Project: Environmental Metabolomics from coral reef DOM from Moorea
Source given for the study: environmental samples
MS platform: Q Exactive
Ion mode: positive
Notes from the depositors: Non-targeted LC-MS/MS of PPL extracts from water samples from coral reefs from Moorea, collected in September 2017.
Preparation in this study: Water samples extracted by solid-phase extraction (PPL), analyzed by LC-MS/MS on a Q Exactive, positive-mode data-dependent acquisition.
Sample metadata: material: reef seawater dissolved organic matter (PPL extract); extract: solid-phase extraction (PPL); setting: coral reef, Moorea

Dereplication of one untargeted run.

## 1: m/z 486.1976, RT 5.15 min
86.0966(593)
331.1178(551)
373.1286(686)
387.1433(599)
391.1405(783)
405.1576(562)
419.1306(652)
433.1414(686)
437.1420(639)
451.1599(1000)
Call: Composition C22H32NO11+; not identified further. Confidence 1.00.
Assigned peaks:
373.1286 = C20H21O7+
387.1433 = C21H23O7+ loss of CH9NO4
391.1405 = C20H23O8+ loss of C2H9NO3
451.1599 = C22H27O10+ loss of H2O + NH3

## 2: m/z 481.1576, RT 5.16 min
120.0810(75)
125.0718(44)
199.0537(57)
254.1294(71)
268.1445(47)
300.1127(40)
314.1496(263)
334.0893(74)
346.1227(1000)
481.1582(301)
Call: Best formula C19H19F3N8O4 as [M+H]+; not identified further.
Assigned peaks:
120.0810 = C8H10N+
268.1445 = C16H18N3O+
346.1227 = C15H14F2N7O+
481.1582 = C19H20F3N8O4+ precursor

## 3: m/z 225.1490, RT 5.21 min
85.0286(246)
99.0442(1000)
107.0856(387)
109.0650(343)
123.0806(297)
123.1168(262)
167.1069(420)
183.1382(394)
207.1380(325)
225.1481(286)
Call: Composition C13H21O3+; not identified further. Confidence 1.00.
Assigned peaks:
85.0286 = C4H5O2+
99.0442 = C5H7O2+
107.0856 = C8H11+
109.0650 = C7H9O+
123.0806 = C8H11O+
123.1168 = C9H15+
167.1069 = C10H15O2+ loss of C3H6O
183.1382 = C11H19O2+ loss of C2H2O
207.1380 = C13H19O2+ loss of H2O
225.1481 = C13H21O3+ precursor

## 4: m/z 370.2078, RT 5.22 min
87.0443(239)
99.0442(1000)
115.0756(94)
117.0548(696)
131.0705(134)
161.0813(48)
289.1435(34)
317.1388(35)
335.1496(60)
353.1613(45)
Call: Ion C15H32NO9+, likely [M+NH4]+ of C15H28O9; structure open. Confidence 0.97.
Possible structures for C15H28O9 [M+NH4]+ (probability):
COC(=O)CCOCCOCCOCCOCCOCCC(=O)O 10%
COC(=O)CCOCCOCCOCCOCCOCC(=O)OC 4%
something else 86%
Assigned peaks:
87.0443 = C4H7O2+
99.0442 = C5H7O2+
115.0756 = C6H11O2+
117.0548 = C5H9O3+
131.0705 = C6H11O3+
161.0813 = C7H13O4+

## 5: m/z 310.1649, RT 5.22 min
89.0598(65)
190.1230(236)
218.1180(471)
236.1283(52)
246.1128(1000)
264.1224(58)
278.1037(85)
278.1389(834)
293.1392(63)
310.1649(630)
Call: Composition C16H24NO5+; not identified further. Confidence 1.00.
Assigned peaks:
89.0598 = C4H9O2+
190.1230 = C12H16NO+
218.1180 = C13H16NO2+ loss of C3H8O3
236.1283 = C13H18NO3+ loss of C3H6O2
246.1128 = C14H16NO3+ loss of C2H8O2
278.1389 = C15H20NO4+ loss of CH4O
293.1392 = C16H21O5+ loss of NH3
310.1649 = C16H24NO5+ precursor

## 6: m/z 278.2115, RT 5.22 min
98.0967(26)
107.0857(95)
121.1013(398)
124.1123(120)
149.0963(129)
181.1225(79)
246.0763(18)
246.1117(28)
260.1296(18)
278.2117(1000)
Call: Composition C17H28NO2+; not identified further. Confidence 0.99.
Assigned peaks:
98.0967 = C6H12N+
107.0857 = C8H11+
121.1013 = C9H13+
124.1123 = C8H14N+
149.0963 = C10H13O+
181.1225 = C11H17O2+ loss of C6H11N
278.2117 = C17H28NO2+ precursor

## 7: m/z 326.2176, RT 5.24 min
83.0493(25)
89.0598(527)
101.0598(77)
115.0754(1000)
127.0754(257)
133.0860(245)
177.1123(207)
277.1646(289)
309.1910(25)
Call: Ion C14H32NO7+, likely [M+NH4]+ of C14H28O7; structure open. Confidence 0.99.
Assigned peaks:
89.0598 = C4H9O2+
101.0598 = C5H9O2+
115.0754 = C6H11O2+
127.0754 = C7H11O2+
133.0860 = C6H13O3+
177.1123 = C8H17O4+
277.1646 = C13H25O6+ loss of CH7NO

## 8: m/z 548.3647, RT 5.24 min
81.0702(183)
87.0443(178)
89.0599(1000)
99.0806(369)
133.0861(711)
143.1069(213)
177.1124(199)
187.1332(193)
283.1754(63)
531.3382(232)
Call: Ion C24H54NO12+, likely [M+NH4]+ of C24H50O12; structure open. Confidence 0.99.
Assigned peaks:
81.0702 = C6H9+
87.0443 = C4H7O2+
89.0599 = C4H9O2+
99.0806 = C6H11O+
133.0861 = C6H13O3+
143.1069 = C8H15O2+
177.1124 = C8H17O4+
187.1332 = C10H19O3+
283.1754 = C12H27O7+
531.3382 = C24H51O12+ loss of NH3

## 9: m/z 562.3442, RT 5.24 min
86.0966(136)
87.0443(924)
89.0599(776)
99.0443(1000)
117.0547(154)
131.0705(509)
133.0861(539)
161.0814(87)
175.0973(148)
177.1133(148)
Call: Ion C24H52NO13+, likely [M+NH4]+ of C24H48O13; structure open. Confidence 0.98.
Possible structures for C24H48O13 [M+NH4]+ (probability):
COC(=O)CCOCCOCCOCCOCCOCCOCCOCCOCCOCCOCCO 47%
something else 53%
Assigned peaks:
87.0443 = C4H7O2+
89.0599 = C4H9O2+
99.0443 = C5H7O2+
117.0547 = C5H9O3+
131.0705 = C6H11O3+
133.0861 = C6H13O3+
161.0814 = C7H13O4+
175.0973 = C8H15O4+
177.1133 = C8H17O4+

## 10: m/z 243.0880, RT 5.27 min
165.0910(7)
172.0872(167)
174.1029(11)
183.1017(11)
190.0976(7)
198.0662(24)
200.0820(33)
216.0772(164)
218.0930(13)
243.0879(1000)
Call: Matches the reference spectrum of lumichrome. Formula C12H10N4O2, ion [M+H]+, structure Cc1cc2nc3[nH]c(=O)[nH]c(=O)c3nc2cc1C.
Assigned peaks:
172.0872 = C10H10N3+ loss of C2HNO2
198.0662 = C11H8N3O+ loss of CH3NO
200.0820 = C11H10N3O+ loss of HNCO
216.0772 = C11H10N3O2+ loss of HCN
243.0879 = C12H11N4O2+ precursor

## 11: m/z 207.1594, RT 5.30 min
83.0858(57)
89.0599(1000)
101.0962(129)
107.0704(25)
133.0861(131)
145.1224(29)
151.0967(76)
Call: Composition C10H23O4+; not identified further. Confidence 1.00.
Assigned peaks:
83.0858 = C6H11+
89.0599 = C4H9O2+
101.0962 = C6H13O+
133.0861 = C6H13O3+ loss of C4H10O
151.0967 = C6H15O4+ loss of C4H8

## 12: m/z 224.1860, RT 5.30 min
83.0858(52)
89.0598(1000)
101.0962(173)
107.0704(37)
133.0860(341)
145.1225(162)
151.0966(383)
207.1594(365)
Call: [M+NH4]+ of C10H22O4: Triethylene glycol monobutyl ether, CCCCOCCOCCOCCO. Confidence 0.96.
Possible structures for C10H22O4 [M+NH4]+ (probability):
Triethylene glycol monobutyl ether, CCCCOCCOCCOCCO 96%
something else 4%
Assigned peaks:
83.0858 = C6H11+
89.0598 = C4H9O2+ from *CCOCCO
101.0962 = C6H13O+ from *CCOCCCC
145.1225 = C8H17O2+ from *CCOCCOCCCC
151.0966 = C6H15O4+ from *OCCOCCOCCO
207.1594 = C10H23O4+ loss of NH3

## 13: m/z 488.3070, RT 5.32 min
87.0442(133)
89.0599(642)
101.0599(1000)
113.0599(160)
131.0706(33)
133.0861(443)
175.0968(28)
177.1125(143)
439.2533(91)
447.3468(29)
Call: Ion C21H46NO11+, likely [M+NH4]+ of C21H42O11; structure open. Confidence 0.96.
Assigned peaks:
87.0442 = C4H7O2+
89.0599 = C4H9O2+
101.0599 = C5H9O2+
113.0599 = C6H9O2+
133.0861 = C6H13O3+
177.1125 = C8H17O4+
439.2533 = C20H39O10+ loss of CH7NO

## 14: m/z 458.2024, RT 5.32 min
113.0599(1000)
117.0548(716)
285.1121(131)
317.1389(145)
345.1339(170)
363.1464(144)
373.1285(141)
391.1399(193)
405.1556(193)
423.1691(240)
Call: Ion C21H32NO10+, likely [M+NH4]+ of C21H28O10; structure open. Confidence 0.92.
Assigned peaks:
113.0599 = C6H9O2+
117.0548 = C5H9O3+
317.1389 = C18H21O5+
345.1339 = C19H21O6+
373.1285 = C20H21O7+ loss of CH11NO3
391.1399 = C20H23O8+ loss of CH9NO2
405.1556 = C21H25O8+ loss of 2 H2O + NH3

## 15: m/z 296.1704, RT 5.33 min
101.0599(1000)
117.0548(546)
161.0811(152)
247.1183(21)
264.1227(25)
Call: Ion C12H26NO7+, likely [M+NH4]+ of C12H22O7; structure open. Confidence 0.94.
Assigned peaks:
101.0599 = C5H9O2+
117.0548 = C5H9O3+
161.0811 = C7H13O4+

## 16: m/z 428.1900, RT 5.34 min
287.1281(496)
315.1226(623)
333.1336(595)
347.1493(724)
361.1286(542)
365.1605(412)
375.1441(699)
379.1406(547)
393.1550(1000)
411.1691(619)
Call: No confident match or formula.

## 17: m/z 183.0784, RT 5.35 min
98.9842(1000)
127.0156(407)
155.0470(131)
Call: [M+H]+ of C6H15O4P: Triethyl phosphate, CCOP(=O)(OCC)OCC. Likely class: Organic phosphoric acids and derivatives. Confidence 0.98.
Possible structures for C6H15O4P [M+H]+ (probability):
Triethyl phosphate, CCOP(=O)(OCC)OCC 98%
something else 2%
Assigned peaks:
98.9842 = H4O4P+ loss of C6H12
127.0156 = C2H8O4P+ loss of C4H8
155.0470 = C4H12O4P+ loss of C2H4

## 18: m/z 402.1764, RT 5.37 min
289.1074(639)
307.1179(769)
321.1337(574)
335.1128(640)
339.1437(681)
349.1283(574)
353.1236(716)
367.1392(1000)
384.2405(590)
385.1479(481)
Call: Composition C18H28NO9+; not identified further. Confidence 1.00.
Assigned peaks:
289.1074 = C16H17O5+
307.1179 = C16H19O6+ loss of C2H9NO3
321.1337 = C17H21O6+ loss of CH7NO3
335.1128 = C17H19O7+ loss of CH9NO2
339.1437 = C17H23O7+ loss of CH5NO2
349.1283 = C18H21O7+ loss of 2 H2O + NH3
353.1236 = C17H21O8+ loss of CH7NO
367.1392 = C18H23O8+ loss of H2O + NH3

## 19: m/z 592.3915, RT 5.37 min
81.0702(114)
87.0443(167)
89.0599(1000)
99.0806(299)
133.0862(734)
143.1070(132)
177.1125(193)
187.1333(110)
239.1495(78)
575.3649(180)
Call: Ion C26H58NO13+, likely [M+NH4]+ of C26H54O13; structure open. Confidence 0.99.
Assigned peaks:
81.0702 = C6H9+
87.0443 = C4H7O2+
89.0599 = C4H9O2+
99.0806 = C6H11O+
133.0862 = C6H13O3+
143.1070 = C8H15O2+
177.1125 = C8H17O4+
187.1333 = C10H19O3+
239.1495 = C10H23O6+
575.3649 = C26H55O13+ loss of NH3

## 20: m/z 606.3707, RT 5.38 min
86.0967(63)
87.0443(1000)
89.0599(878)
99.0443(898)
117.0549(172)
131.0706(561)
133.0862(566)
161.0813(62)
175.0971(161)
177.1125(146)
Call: Ion C26H56NO14+, likely [M+NH4]+ of C26H52O14; structure open. Confidence 0.99.
Possible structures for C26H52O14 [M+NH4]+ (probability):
COC(=O)CCOCCOCCOCCOCCOCCOCCOCCOCCOCCOCCOCCO 47%
something else 53%
Assigned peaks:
87.0443 = C4H7O2+
89.0599 = C4H9O2+
99.0443 = C5H7O2+
117.0549 = C5H9O3+
131.0706 = C6H11O3+
133.0862 = C6H13O3+
161.0813 = C7H13O4+
175.0971 = C8H15O4+
177.1125 = C8H17O4+

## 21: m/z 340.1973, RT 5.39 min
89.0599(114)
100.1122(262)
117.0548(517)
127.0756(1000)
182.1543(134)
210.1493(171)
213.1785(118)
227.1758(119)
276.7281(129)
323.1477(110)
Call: Composition C14H30NO8+; not identified further. Confidence 0.91.
Assigned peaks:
89.0599 = C4H9O2+
117.0548 = C5H9O3+
127.0756 = C7H11O2+
182.1543 = C11H20NO+
210.1493 = C12H20NO2+

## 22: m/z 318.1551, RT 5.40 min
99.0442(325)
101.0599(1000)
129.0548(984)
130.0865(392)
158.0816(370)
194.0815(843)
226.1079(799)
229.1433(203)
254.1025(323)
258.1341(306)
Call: Composition C14H24NO7+; not identified further. Likely class: Carboxylic acids and derivatives. Confidence 1.00.
Assigned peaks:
99.0442 = C5H7O2+
101.0599 = C5H9O2+
129.0548 = C6H9O3+
130.0865 = C6H12NO2+
158.0816 = C7H12NO3+
226.1079 = C11H16NO4+ loss of C3H8O3
229.1433 = C12H21O4+ loss of C2H3NO3
254.1025 = C12H16NO5+ loss of C2H8O2
258.1341 = C12H20NO5+ loss of C2H4O2

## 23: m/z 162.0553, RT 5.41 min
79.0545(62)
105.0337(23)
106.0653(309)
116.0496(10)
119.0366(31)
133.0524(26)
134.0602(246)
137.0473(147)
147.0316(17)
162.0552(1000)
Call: Composition C9H8NO2+; not identified further. Confidence 1.00.
Possible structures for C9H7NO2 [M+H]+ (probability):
1-Methylisatin, CN1C(=O)C(=O)c2ccccc21 41%
Cn1c2occc2c2ccoc21 3%
something else 56%
Assigned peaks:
79.0545 = C6H7+ loss of C3HNO2
105.0337 = C7H5O+ loss of C2H3NO
106.0653 = C7H8N+ loss of C2O2
134.0602 = C8H8NO+ loss of CO
137.0473 = C7H7NO2+•
162.0552 = C9H8NO2+ precursor

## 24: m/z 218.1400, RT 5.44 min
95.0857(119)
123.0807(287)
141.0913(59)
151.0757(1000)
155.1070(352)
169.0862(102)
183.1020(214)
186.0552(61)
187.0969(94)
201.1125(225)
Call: Ion C10H20NO4+, likely [M+NH4]+ of C10H16O4; structure open. Confidence 1.00.
Possible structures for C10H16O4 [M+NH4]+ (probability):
methyl 5-(5-oxooxolan-2-yl)pentanoate, COC(=O)CCCCC1CCC(=O)O1 8%
methyl 4-[(3R,5R)-5-methyl-2-oxooxolan-3-yl]butanoate, COC(=O)CCCC1CC(C)OC1=O 7%
methyl 3-(2,2-dimethyl-5-oxooxolan-3-yl)propanoate, COC(=O)CCC1CC(=O)OC1(C)C 6%
something else 79%
Assigned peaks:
95.0857 = C7H11+
123.0807 = C8H11O+ loss of C2H9NO3
141.0913 = C8H13O2+ loss of C2H7NO2
151.0757 = C9H11O2+ loss of CH9NO2
155.1070 = C9H15O2+ loss of CH5NO2
169.0862 = C9H13O3+ loss of CH7NO
183.1020 = C10H15O3+ loss of H2O + NH3
187.0969 = C9H15O4+ loss of CH5N
201.1125 = C10H17O4+ loss of NH3

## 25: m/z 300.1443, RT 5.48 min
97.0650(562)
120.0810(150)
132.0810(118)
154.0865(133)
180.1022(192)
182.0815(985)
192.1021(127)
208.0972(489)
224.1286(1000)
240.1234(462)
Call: Tentative composition C14H22NO6+. Confidence 0.86.
Assigned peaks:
97.0650 = C6H9O+
120.0810 = C8H10N+
132.0810 = C9H10N+
154.0865 = C8H12NO2+
180.1022 = C10H14NO2+
182.0815 = C9H12NO3+
192.1021 = C11H14NO2+
208.0972 = C11H14NO3+ loss of C3H8O3
224.1286 = C12H18NO3+ loss of C2H4O3
240.1234 = C12H18NO4+ loss of C2H4O2

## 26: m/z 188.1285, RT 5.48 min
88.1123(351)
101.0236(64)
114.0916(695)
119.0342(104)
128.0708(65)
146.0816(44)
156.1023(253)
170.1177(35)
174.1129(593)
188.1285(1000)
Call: Ion C9H18NO3+, likely [M+H]+ of C9H17NO3; structure open. Confidence 0.93.
Possible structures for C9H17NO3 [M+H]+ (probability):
methyl 3-(3-methylbutylamino)-3-oxopropanoate, COC(=O)CC(=O)NCCC(C)C 11%
something else 89%
Assigned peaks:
88.1123 = C5H14N+
101.0236 = C4H5O3+ loss of C5H13N
114.0916 = C6H12NO+ loss of C3H6O2
128.0708 = C6H10NO2+ loss of C3H8O
146.0816 = C6H12NO3+ loss of C3H6
156.1023 = C8H14NO2+ loss of CH4O
170.1177 = C9H16NO2+ loss of H2O
174.1129 = C8H16NO3+ loss of CH2
188.1285 = C9H18NO3+ precursor

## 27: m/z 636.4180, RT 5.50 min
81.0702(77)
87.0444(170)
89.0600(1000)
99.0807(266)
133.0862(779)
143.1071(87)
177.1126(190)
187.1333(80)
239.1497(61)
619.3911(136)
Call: Ion C28H62NO14+, likely [M+NH4]+ of C28H58O14; structure open. Confidence 0.99.
Assigned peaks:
81.0702 = C6H9+
87.0444 = C4H7O2+
89.0600 = C4H9O2+
99.0807 = C6H11O+
133.0862 = C6H13O3+
143.1071 = C8H15O2+
177.1126 = C8H17O4+
187.1333 = C10H19O3+
239.1497 = C10H23O6+
619.3911 = C28H59O14+ loss of NH3

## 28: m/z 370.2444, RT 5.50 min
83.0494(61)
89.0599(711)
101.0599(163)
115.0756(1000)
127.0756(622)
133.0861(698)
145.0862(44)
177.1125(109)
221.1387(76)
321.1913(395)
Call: Ion C16H36NO8+, likely [M+NH4]+ of C16H32O8; structure open. Confidence 0.99.
Assigned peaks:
83.0494 = C5H7O+
89.0599 = C4H9O2+
101.0599 = C5H9O2+
115.0756 = C6H11O2+
127.0756 = C7H11O2+
133.0861 = C6H13O3+
145.0862 = C7H13O3+
177.1125 = C8H17O4+
221.1387 = C10H21O5+
321.1913 = C15H29O7+ loss of CH7NO

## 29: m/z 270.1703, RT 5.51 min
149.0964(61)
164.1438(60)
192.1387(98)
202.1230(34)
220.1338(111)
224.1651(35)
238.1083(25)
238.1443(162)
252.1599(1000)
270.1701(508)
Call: Ion C14H24NO4+, likely [M+H]+ of C14H23NO4; structure open. Confidence 0.74.
Assigned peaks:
149.0964 = C10H13O+
164.1438 = C11H18N+
192.1387 = C12H18NO+ loss of C2H6O3
220.1338 = C13H18NO2+ loss of CH6O2
238.1443 = C13H20NO3+ loss of CH4O
252.1599 = C14H22NO3+ loss of H2O
270.1701 = C14H24NO4+ precursor

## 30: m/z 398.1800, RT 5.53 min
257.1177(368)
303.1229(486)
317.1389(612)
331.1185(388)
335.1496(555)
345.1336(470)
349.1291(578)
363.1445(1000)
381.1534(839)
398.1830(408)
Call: Ion C19H28NO8+, likely [M+NH4]+ of C19H24O8; structure open. Confidence 0.95.
Assigned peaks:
257.1177 = C16H17O3+
303.1229 = C17H19O5+ loss of C2H9NO3
317.1389 = C18H21O5+ loss of CH7NO3
331.1185 = C18H19O6+ loss of CH9NO2
335.1496 = C18H23O6+ loss of CH5NO2
345.1336 = C19H21O6+ loss of 2 H2O + NH3
349.1291 = C18H21O7+ loss of CH7NO
363.1445 = C19H23O7+ loss of H2O + NH3
398.1830 = C19H28NO8+ precursor

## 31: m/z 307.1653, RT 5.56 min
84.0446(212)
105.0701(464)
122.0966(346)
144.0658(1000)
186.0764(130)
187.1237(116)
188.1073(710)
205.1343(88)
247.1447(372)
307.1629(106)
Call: Ion C16H23N2O4+, likely [M+H]+ of C16H22N2O4; structure open. Confidence 0.96.
Possible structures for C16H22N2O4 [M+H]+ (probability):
COC(=O)C(CCC(=O)NCCc1ccccc1)NC(C)=O (in silico) 21%
something else 79%
Assigned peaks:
84.0446 = C4H6NO+
105.0701 = C8H9+
122.0966 = C8H12N+
144.0658 = C6H10NO3+
186.0764 = C8H12NO4+
187.1237 = C12H15N2+
188.1073 = C12H14NO+
205.1343 = C12H17N2O+
247.1447 = C14H19N2O2+ loss of C2H4O2
307.1629 = C16H23N2O4+ precursor

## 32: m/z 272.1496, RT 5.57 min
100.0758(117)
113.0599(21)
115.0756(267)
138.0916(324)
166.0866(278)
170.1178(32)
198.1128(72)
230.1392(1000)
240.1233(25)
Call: Composition C13H22NO5+; not identified further. Confidence 0.94.
Assigned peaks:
100.0758 = C5H10NO+
115.0756 = C6H11O2+
138.0916 = C8H12NO+
166.0866 = C9H12NO2+
198.1128 = C10H16NO3+ loss of C3H6O2
230.1392 = C11H20NO4+ loss of C2H2O

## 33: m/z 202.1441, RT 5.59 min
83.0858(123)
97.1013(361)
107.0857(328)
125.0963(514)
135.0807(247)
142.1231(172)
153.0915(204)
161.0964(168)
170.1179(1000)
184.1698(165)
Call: Ion C10H20NO3+, likely [M+H]+ of C10H19NO3; structure open. Confidence 0.97.
Possible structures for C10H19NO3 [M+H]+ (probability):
methyl 9-amino-9-oxononanoate, COC(=O)CCCCCCCC(N)=O 42%
10-amino-10-oxodecanoic acid, NC(=O)CCCCCCCCC(=O)O 3%
8-amino-3,6-dimethyl-8-oxooctanoic acid, CC(CCC(C)CC(=O)O)CC(N)=O 3%
something else 52%
Assigned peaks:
83.0858 = C6H11+
97.1013 = C7H13+
107.0857 = C8H11+ loss of C2H9NO3
125.0963 = C8H13O+ loss of C2H7NO2
135.0807 = C9H11O+ loss of CH9NO2
142.1231 = C8H16NO+ loss of C2H4O2
153.0915 = C9H13O2+ loss of CH7NO
170.1179 = C9H16NO2+ loss of CH4O

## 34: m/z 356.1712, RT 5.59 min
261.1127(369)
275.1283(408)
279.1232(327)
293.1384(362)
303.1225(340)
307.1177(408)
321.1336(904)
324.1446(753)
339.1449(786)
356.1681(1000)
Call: Unassigned.

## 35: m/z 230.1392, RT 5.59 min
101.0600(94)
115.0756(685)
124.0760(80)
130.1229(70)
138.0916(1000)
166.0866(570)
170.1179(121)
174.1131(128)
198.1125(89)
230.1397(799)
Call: Composition C11H20NO4+; not identified further. Confidence 1.00.
Assigned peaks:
101.0600 = C5H9O2+
115.0756 = C6H11O2+
124.0760 = C7H10NO+
130.1229 = C7H16NO+
138.0916 = C8H12NO+ loss of C3H8O3
166.0866 = C9H12NO2+ loss of C2H8O2
170.1179 = C9H16NO2+ loss of C2H4O2
174.1131 = C8H16NO3+ loss of C3H4O
198.1125 = C10H16NO3+ loss of CH4O
230.1397 = C11H20NO4+ precursor

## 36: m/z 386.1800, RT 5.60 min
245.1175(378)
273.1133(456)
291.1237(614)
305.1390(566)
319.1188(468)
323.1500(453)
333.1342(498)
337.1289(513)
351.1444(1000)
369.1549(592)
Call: Ion C18H28NO8+, likely [M+NH4]+ of C18H24O8; structure open. Confidence 0.98.
Assigned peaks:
245.1175 = C15H17O3+
273.1133 = C16H17O4+
291.1237 = C16H19O5+ loss of C2H9NO3
305.1390 = C17H21O5+ loss of CH7NO3
319.1188 = C17H19O6+ loss of CH9NO2
323.1500 = C17H23O6+ loss of CH5NO2
333.1342 = C18H21O6+ loss of 2 H2O + NH3
337.1289 = C17H21O7+ loss of CH7NO
351.1444 = C18H23O7+ loss of H2O + NH3
369.1549 = C18H25O8+ loss of NH3

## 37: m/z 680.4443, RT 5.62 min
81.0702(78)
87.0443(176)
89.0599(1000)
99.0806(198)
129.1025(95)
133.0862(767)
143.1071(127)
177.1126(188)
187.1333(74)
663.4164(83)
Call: Ion C30H66NO15+, likely [M+NH4]+ of C30H62O15; structure open. Confidence 0.97.
Possible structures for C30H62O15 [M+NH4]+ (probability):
CCC(COCCOCCOCCOCCO)(COCCOCCOCCOCCO)COCCOCCOCCOCCO (in silico) 10%
OCCOCCOCCOCCOCCOCCOCCCCOCCOCCOCCOCCOCCOCCOCCO 4%
something else 86%
Assigned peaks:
81.0702 = C6H9+
87.0443 = C4H7O2+
89.0599 = C4H9O2+
99.0806 = C6H11O+
133.0862 = C6H13O3+
143.1071 = C8H15O2+
177.1126 = C8H17O4+
187.1333 = C10H19O3+
663.4164 = C30H63O15+ loss of NH3

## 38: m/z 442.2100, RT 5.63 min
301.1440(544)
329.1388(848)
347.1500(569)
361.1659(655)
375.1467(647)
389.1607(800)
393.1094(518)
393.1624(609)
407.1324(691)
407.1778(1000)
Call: Unknown.
